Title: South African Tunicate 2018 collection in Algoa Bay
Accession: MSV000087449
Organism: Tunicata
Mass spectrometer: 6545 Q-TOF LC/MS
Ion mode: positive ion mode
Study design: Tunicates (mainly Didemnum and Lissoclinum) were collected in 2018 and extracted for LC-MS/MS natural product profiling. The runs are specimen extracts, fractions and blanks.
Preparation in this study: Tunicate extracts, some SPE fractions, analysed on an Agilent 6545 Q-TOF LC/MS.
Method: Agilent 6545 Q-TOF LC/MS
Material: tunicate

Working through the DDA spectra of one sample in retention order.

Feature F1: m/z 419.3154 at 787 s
57.0694 / 75% C4H9+
71.0844 / 38%
83.0593 / 22%
85.1047 / 7%
93.0334 / 36% C6H5O+
149.0224 / 100% C8H5O3+
150.0261 / 24%
Annotation?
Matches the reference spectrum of Diisononyl phthalate. Formula C26H42O4, ion [M+H]+, structure CC(C)CCCCCCOC(=O)c1ccccc1C(=O)OCCCCCCC(C)C. No standard was run, so an isomer is possible. Class: Benzenoids > Benzene and substituted derivatives.

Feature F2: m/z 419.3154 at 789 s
57.0709 / 100%
69.0708 / 5%
71.0862 / 17% C5H11+
85.1018 / 14% C6H13+
87.0442 / 7%
121.0288 / 9% C7H5O2+
149.0231 / 37% C8H5O3+
149.1689 / 5%
363.2152 / 9%
What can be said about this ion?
Neutral formula C26H42O4 ([M+H]+); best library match Diisononyl phthalate, SMILES CC(C)CCCCCCOC(=O)c1ccccc1C(=O)OCCCCCCC(C)C. Regioisomers cannot be ruled out by MS2. Belongs to Benzenoids / Benzene and substituted derivatives.

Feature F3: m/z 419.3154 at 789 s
57.0700 / 66% C4H9+
71.0854 / 35% C5H11+
93.0329 / 100% C6H5O+
121.0294 / 17%
149.0228 / 75% C8H5O3+
150.0248 / 13%
200.0086 / 6%
Which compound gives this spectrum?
[M+H]+ of Diisononyl phthalate (C26H42O4); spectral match. CC(C)CCCCCCOC(=O)c1ccccc1C(=O)OCCCCCCC(C)C A positional isomer or stereoisomer could give the same spectrum. Compound class: Benzenoids > Benzene and substituted derivatives.

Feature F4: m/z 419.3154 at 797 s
57.0706 / 39% C4H9+
65.0369 / 22%
71.0848 / 77% C5H11+
121.0266 / 41%
149.0221 / 100%
150.0247 / 34%
What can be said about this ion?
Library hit: Diisononyl phthalate; C26H42O4; [M+H]+; CC(C)CCCCCCOC(=O)c1ccccc1C(=O)OCCCCCCC(C)C. A positional isomer or stereoisomer could give the same spectrum. Belongs to Benzenoids > Benzene and substituted derivatives.

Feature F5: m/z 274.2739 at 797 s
57.0702 / 36% C4H9+
69.0704 / 15% C5H9+
71.0855 / 100% C5H11+
134.0938 / 47%
212.2361 / 15% C14H30N+ loss of C2H6O2
232.1153 / 27%
274.2751 / 12% C16H36NO2+ precursor
What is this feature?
The ion is C16H36NO2+. Confidence 1.00.

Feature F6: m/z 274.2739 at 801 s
57.0707 / 100% C4H9+
60.0443 / 46% C2H6NO+
88.0783 / 20%
106.0845 / 11%
What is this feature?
Ion C16H36NO2+, likely [M+H]+ of C16H35NO2; structure open. Confidence 0.94.
Ranked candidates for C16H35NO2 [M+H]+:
  Lauryldiethanolamine, CCCCCCCCCCCCN(CCO)CCO, p=0.32
  not listed, p=0.68

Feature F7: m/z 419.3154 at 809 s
57.0693 / 44% C4H9+
58.0731 / 3%
65.0405 / 18%
71.0932 / 4%
93.0333 / 33% C6H5O+
121.0297 / 40%
149.0239 / 100% C8H5O3+
252.1727 / 10%
Which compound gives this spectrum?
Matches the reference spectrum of Diisononyl phthalate. Formula C26H42O4, ion [M+H]+, structure CC(C)CCCCCCOC(=O)c1ccccc1C(=O)OCCCCCCC(C)C. No standard was run, so an isomer is possible. Belongs to Benzene and substituted derivatives.

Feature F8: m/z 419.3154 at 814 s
57.0699 / 22% C4H9+
71.0858 / 37% C5H11+
85.1015 / 13% C6H13+
121.0269 / 7%
123.0773 / 12%
149.0229 / 100% C8H5O3+
151.0293 / 2%
336.3600 / 9%
Annotation?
Diisononyl phthalate, C26H42O4, [M+H]+, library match (level 2). SMILES O=C(OCCCCCCC(C)C)c1ccccc1C(=O)OCCCCCCC(C)C A positional isomer or stereoisomer could give the same spectrum. (Benzenoids > Benzene and substituted derivatives)

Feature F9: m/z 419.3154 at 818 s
57.0701 / 75% C4H9+
69.0709 / 13%
71.0851 / 47% C5H11+
72.0880 / 14%
85.1004 / 73% C6H13+
133.0850 / 7%
149.0225 / 100% C8H5O3+
195.1176 / 10% C15H15+
333.2104 / 6%
What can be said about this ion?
Ion C26H43O4+; neutral C26H42O4, RDBE 6; structure open.

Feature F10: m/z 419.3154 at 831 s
57.0702 / 100% C4H9+
65.0395 / 24% C5H5+
71.0862 / 10% C5H11+
89.0397 / 8%
93.0331 / 44% C6H5O+
121.0266 / 9%
141.0665 / 23%
149.0242 / 20%
151.1103 / 16%
172.1095 / 10%
362.2823 / 9%
What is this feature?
Ion C26H43O4+, likely [M+H]+ of C26H42O4; structure open. Likely class: Benzene and substituted derivatives. Confidence 0.96.

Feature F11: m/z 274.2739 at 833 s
57.0709 / 40%
59.0517 / 5%
70.0639 / 42%
86.0599 / 80% C4H8NO+
88.0747 / 100% C4H10NO+
Best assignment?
Ion C16H36NO2+, likely [M+H]+ of C16H35NO2; structure open. Confidence 0.96.
Ranked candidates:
  Lauryldiethanolamine, CCCCCCCCCCCCN(CCO)CCO as [M+H]+, p=0.32
  Palmitic acid, CCCCCCCCCCCCCCCC(=O)O as [M+NH4]+, p=0.30
  not listed, p=0.38

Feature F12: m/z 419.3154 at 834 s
57.0696 / 33% C4H9+
65.0390 / 16% C5H5+
69.0703 / 22%
71.0861 / 24% C5H11+
93.0340 / 82% C6H5O+
121.0283 / 19% C7H5O2+
149.0226 / 100% C8H5O3+
150.0257 / 8%
151.0313 / 23%
209.1112 / 20%
404.3322 / 13%
What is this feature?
Level 3: C26H42O4 | [M+H]+ | Diisononyl phthalate or isomer | CC(C)CCCCCCOC(=O)c1ccccc1C(=O)OCCCCCCC(C)C. Class: Benzenoids / Benzene and substituted derivatives.

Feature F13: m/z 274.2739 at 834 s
58.0729 / 12%
71.0858 / 5% C5H11+
88.0773 / 9%
106.0865 / 23% C4H12NO2+
149.0246 / 2%
191.0441 / 4%
230.2399 / 2%
274.2735 / 100% C16H36NO2+ precursor
What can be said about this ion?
The ion is C16H36NO2+. Confidence 1.00.
Ranked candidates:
  Palmitic acid, CCCCCCCCCCCCCCCC(=O)O as [M+NH4]+, p=0.30
  Lauryldiethanolamine, CCCCCCCCCCCCN(CCO)CCO as [M+H]+, p=0.13
  not listed, p=0.57

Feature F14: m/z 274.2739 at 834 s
57.0698 / 44% C4H9+
58.0662 / 55%
70.0650 / 21% C4H8N+
71.0840 / 18%
82.0665 / 28%
88.0766 / 100% C4H10NO+
89.0731 / 34%
93.1004 / 8%
234.1102 / 3%
Which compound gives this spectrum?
Ion C16H36NO2+, likely [M+H]+ of C16H35NO2; structure open. Confidence 0.95.
Ranked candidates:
  Lauryldiethanolamine, CCCCCCCCCCCCN(CCO)CCO as [M+H]+, p=0.45
  Palmitic acid, CCCCCCCCCCCCCCCC(=O)O as [M+NH4]+, p=0.07
  not listed, p=0.48

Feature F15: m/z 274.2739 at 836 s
57.0691 / 100% C4H9+
58.0642 / 27% C3H8N+
68.0513 / 22%
70.0648 / 38% C4H8N+
88.0750 / 2%
212.2334 / 13%
Identity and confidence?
The ion is C16H36NO2+. Confidence 0.99.
Ranked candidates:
  Lauryldiethanolamine, CCCCCCCCCCCCN(CCO)CCO as [M+H]+, p=0.16
  2-[2-ethyldecyl(2-hydroxyethyl)amino]ethanol, CCCCCCCCC(CC)CN(CCO)CCO as [M+H]+, p=0.05
  Palmitic acid, CCCCCCCCCCCCCCCC(=O)O as [M+NH4]+, p=0.04
  not listed, p=0.75

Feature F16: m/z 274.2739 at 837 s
72.0913 / 2%
88.0751 / 5% C4H10NO+
102.0914 / 35% C5H12NO+
106.0868 / 11% C4H12NO2+
149.0250 / 13%
212.2366 / 28% C14H30N+ loss of C2H6O2
230.2464 / 9%
243.0469 / 11%
256.2599 / 2%
274.2744 / 100% C16H36NO2+ precursor
What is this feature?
Ion C16H36NO2+, likely [M+H]+ of C16H35NO2; structure open. Confidence 0.96.
Ranked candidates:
  Lauryldiethanolamine, CCCCCCCCCCCCN(CCO)CCO as [M+H]+, p=0.47
  Palmitic acid, CCCCCCCCCCCCCCCC(=O)O as [M+NH4]+, p=0.08
  not listed, p=0.45

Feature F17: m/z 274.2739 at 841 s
57.0699 / 100% C4H9+
58.0734 / 8%
70.0653 / 44% C4H8N+
88.0759 / 24% C4H10NO+
94.0635 / 11%
102.0914 / 14% C5H12NO+
114.1251 / 8%
117.0732 / 6%
121.0516 / 18%
131.0887 / 3%
136.1055 / 17%
235.1159 / 11%
Identity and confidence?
The ion is C16H36NO2+. Confidence 0.99.
Ranked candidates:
  Lauryldiethanolamine, CCCCCCCCCCCCN(CCO)CCO as [M+H]+, p=0.16
  2-[2-ethyldecyl(2-hydroxyethyl)amino]ethanol, CCCCCCCCC(CC)CN(CCO)CCO as [M+H]+, p=0.05
  Palmitic acid, CCCCCCCCCCCCCCCC(=O)O as [M+NH4]+, p=0.04
  not listed, p=0.75

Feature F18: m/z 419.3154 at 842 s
55.0548 / 30% C4H7+
57.0708 / 100% C4H9+
69.0710 / 53%
71.0854 / 91% C5H11+
81.0691 / 31% C6H9+
93.0347 / 10%
121.0274 / 100% C7H5O2+
122.0327 / 57%
149.0218 / 29%
321.2393 / 52%
354.3355 / 56%
Which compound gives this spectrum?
Ion C26H43O4+, likely [M+H]+ of C26H42O4; structure open. Confidence 0.95.
Ranked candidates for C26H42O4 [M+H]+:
  Diisononyl phthalate, CC(C)CCCCCCOC(=O)c1ccccc1C(=O)OCCCCCCC(C)C, p=0.28
  bis(2,3-dimethylheptan-2-yl) benzene-1,2-dicarboxylate, CCCCC(C)C(C)(C)OC(=O)c1ccccc1C(=O)OC(C)(C)C(C)CCCC, p=0.05
  Bis(3,5,5-trimethylhexyl) phthalate, CC(CCOC(=O)c1ccccc1C(=O)OCCC(C)CC(C)(C)C)CC(C)(C)C, p=0.04
  bis(3,3,5-trimethylhexyl) benzene-1,2-dicarboxylate, CC(C)CC(C)(C)CCOC(=O)c1ccccc1C(=O)OCCC(C)(C)CC(C)C, p=0.04
  CC(C)CCCCCCCOC(=O)c1ccccc1C(=O)OCCCCCC(C)C, p=0.03
  not listed, p=0.56

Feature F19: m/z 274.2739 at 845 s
57.0700 / 81% C4H9+
58.0735 / 20%
62.0617 / 7%
67.0552 / 5% C5H7+
70.0648 / 100%
71.0854 / 28% C5H11+
88.0758 / 31%
89.0790 / 4%
102.0897 / 21%
152.0903 / 8%
175.1465 / 21%
Annotation?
The ion is C16H36NO2+. Confidence 0.99.

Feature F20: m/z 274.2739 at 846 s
56.0581 / 15%
57.0697 / 100% C4H9+
58.0724 / 17%
59.0499 / 19% C3H7O+
65.0394 / 21% C5H5+
70.0648 / 36% C4H8N+
71.0854 / 23% C5H11+
85.1004 / 7% C6H13+
87.0414 / 15%
88.0768 / 19%
106.0847 / 15%
115.0529 / 10%
121.0612 / 3%
136.0753 / 21%
Identity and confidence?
The ion is C16H36NO2+. Confidence 0.99.
Ranked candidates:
  Lauryldiethanolamine, CCCCCCCCCCCCN(CCO)CCO as [M+H]+, p=0.08
  2-[2-ethyldecyl(2-hydroxyethyl)amino]ethanol, CCCCCCCCC(CC)CN(CCO)CCO as [M+H]+, p=0.05
  Palmitic acid, CCCCCCCCCCCCCCCC(=O)O as [M+NH4]+, p=0.04
  not listed, p=0.83

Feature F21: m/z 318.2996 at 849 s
55.0552 / 21% C4H7+
57.0575 / 16%
57.0704 / 44% C4H9+
58.0732 / 3%
59.0494 / 6% C3H7O+
70.0652 / 100%
71.0671 / 20%
71.0854 / 14% C5H11+
88.0754 / 19%
91.0544 / 4% C7H7+
133.0767 / 18%
194.0966 / 10%
Annotation?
The ion is C18H40NO3+. Confidence 0.94.

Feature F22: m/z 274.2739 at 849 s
57.0695 / 48% C4H9+
70.0650 / 100%
71.0690 / 23%
71.0851 / 37% C5H11+
102.0904 / 8%
106.0868 / 5%
121.0269 / 15%
151.0852 / 6%
What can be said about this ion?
The ion is C16H36NO2+. Confidence 0.99.

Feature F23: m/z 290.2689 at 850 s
56.0493 / 29% C3H6N+
57.0691 / 69% C4H9+
58.0634 / 40%
70.0647 / 46% C4H8N+
71.0845 / 28% C5H11+
74.0589 / 23%
88.0756 / 100% C4H10NO+
100.0556 / 27%
102.0903 / 19% C5H12NO+
112.9471 / 2%
115.0759 / 19% C6H11O2+
134.0949 / 8%
What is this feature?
The ion is C16H36NO3+. Confidence 1.00.

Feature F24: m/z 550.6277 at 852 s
57.0697 / 29% C4H9+
60.0570 / 4%
71.0848 / 19% C5H11+
85.1015 / 10% C6H13+
97.1006 / 9% C7H13+
138.0562 / 4%
177.1144 / 8%
286.2811 / 1%
377.9356 / 5%
427.8243 / 5%
480.4550 / 2%
481.1654 / 3%
550.6295 / 100% C38H80N+ precursor
Annotation?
The ion is C38H80N+. Likely class: Organonitrogen compounds. Confidence 0.94.

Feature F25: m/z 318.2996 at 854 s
55.0543 / 7% C4H7+
57.0704 / 79% C4H9+
58.0651 / 18%
65.0389 / 25% C5H5+
70.0648 / 100%
71.0838 / 26%
79.0535 / 10% C6H7+
89.0408 / 12%
109.0121 / 11%
144.0800 / 8%
156.0808 / 15%
Annotation?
The ion is C18H40NO3+. Confidence 0.94.

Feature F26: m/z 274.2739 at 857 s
55.0544 / 59% C4H7+
57.0696 / 78% C4H9+
58.0737 / 60%
70.0639 / 84%
72.0890 / 15%
88.0748 / 100% C4H10NO+
106.0858 / 42% C4H12NO2+
131.8845 / 14%
172.1096 / 10%
173.0844 / 25%
179.0838 / 22%
Annotation?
Ion C16H36NO2+, likely [M+H]+ of C16H35NO2; structure open. Confidence 0.95.
Ranked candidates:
  Lauryldiethanolamine, CCCCCCCCCCCCN(CCO)CCO as [M+H]+, p=0.22
  Palmitic acid, CCCCCCCCCCCCCCCC(=O)O as [M+NH4]+, p=0.10
  not listed, p=0.68

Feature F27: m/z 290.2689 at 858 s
56.0468 / 2%
57.0695 / 31% C4H9+
69.0694 / 7% C5H9+
70.0645 / 18% C4H8N+
74.0590 / 17% C3H8NO+
88.0761 / 100% C4H10NO+
147.1017 / 13% C7H15O3+
176.1402 / 5%
184.2075 / 4%
260.0917 / 9%
Which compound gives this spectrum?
The ion is C16H36NO3+. Confidence 1.00.

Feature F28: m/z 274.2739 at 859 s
57.0701 / 95% C4H9+
58.0653 / 23%
65.0384 / 5% C5H5+
69.0694 / 17% C5H9+
70.0652 / 100%
72.0898 / 26%
88.0756 / 65%
91.0545 / 34%
202.1586 / 40%
259.1242 / 47%
Annotation?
The ion is C16H36NO2+. Confidence 1.00.

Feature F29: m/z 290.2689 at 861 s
53.0393 / 32% C4H5+
55.0526 / 25%
56.0477 / 34%
57.0699 / 100% C4H9+
60.0442 / 8% C2H6NO+
85.1002 / 6% C6H13+
148.1140 / 35%
157.0895 / 3%
242.2466 / 26% C15H32NO+ loss of CH4O2
245.1156 / 14%
Identity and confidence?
The ion is C16H36NO3+. Confidence 0.98.
Ranked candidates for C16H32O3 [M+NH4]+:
  hydroxyhexadecanoate, CCCCCCCCCCCCCCC(O)C(=O)O, p=0.23
  not listed, p=0.77

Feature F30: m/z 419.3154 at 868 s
57.0691 / 48% C4H9+
59.0493 / 19%
65.0390 / 28% C5H5+
71.0846 / 24% C5H11+
73.0648 / 20%
81.0699 / 19%
93.0333 / 30% C6H5O+
121.0284 / 100% C7H5O2+
123.0578 / 12%
149.0235 / 51% C8H5O3+
150.0276 / 10%
212.1442 / 9%
350.2811 / 10%
Best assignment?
Neutral formula C26H42O4 ([M+H]+); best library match Diisononyl phthalate, SMILES C(CCCCCOC(=O)c1ccccc1C(=O)OCCCCCCC(C)C)C(C)C. Stereochemistry is not determined. Compound class: Benzene and substituted derivatives.

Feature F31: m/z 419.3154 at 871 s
57.0700 / 58% C4H9+
65.0383 / 41% C5H5+
93.0315 / 10%
93.0685 / 22%
98.9838 / 41%
121.0277 / 26% C7H5O2+
149.0224 / 100% C8H5O3+
149.1858 / 7%
150.0239 / 38%
156.0924 / 25% C12H12+•
294.2203 / 12% C18H30O3+•
350.2786 / 26%
385.9696 / 17%
403.3249 / 3%
Best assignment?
Ion C26H43O4+, likely [M+H]+ of C26H42O4; structure open. Likely class: Benzene and substituted derivatives. Confidence 0.91.
Ranked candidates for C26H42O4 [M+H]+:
  Diisononyl phthalate, CC(C)CCCCCCOC(=O)c1ccccc1C(=O)OCCCCCCC(C)C, p=0.14
  Octyl decyl phthalate, CCCCCCCCCCOC(=O)c1ccccc1C(=O)OCCCCCCCC, p=0.10
  Dinonyl phthalate, CCCCCCCCCOC(=O)c1ccccc1C(=O)OCCCCCCCCC, p=0.04
  1-O-heptyl 2-O-undecyl benzene-1,2-dicarboxylate, CCCCCCCCCCCOC(=O)c1ccccc1C(=O)OCCCCCCC, p=0.04
  not listed, p=0.68

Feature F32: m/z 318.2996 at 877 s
57.0686 / 9%
71.0858 / 10% C5H11+
72.0886 / 15%
83.0863 / 7% C6H11+
116.0669 / 6%
149.1352 / 8%
201.8643 / 5%
209.1330 / 15%
212.2389 / 5%
249.1465 / 5%
256.2619 / 83% C16H34NO+ loss of C2H6O2
271.2017 / 8%
276.2049 / 4%
318.3008 / 100% C18H40NO3+ precursor
Which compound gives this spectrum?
The ion is C18H40NO3+. Confidence 0.91.
Ranked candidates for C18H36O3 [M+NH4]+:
  2-hydroxyoctadecanoate, CCCCCCCCCCCCCCCCC(O)C(=O)O, p=0.11
  10(S)-Hydroxyoctadecanoic acid, CCCCCCCCC(O)CCCCCCCCC(=O)O, p=0.06
  not listed, p=0.83

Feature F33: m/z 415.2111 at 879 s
53.0383 / 25% C4H5+
55.0554 / 24%
91.0541 / 100% C7H7+
92.0578 / 28%
107.0833 / 15%
119.0854 / 77% C9H11+
120.0894 / 47%
123.0537 / 15%
135.0796 / 13% C9H11O+
162.0897 / 14%
163.0757 / 20% C10H11O2+
168.0814 / 16%
179.8444 / 15%
300.1758 / 13%
Identity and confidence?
The ion is C24H31O6+. Confidence 0.93.
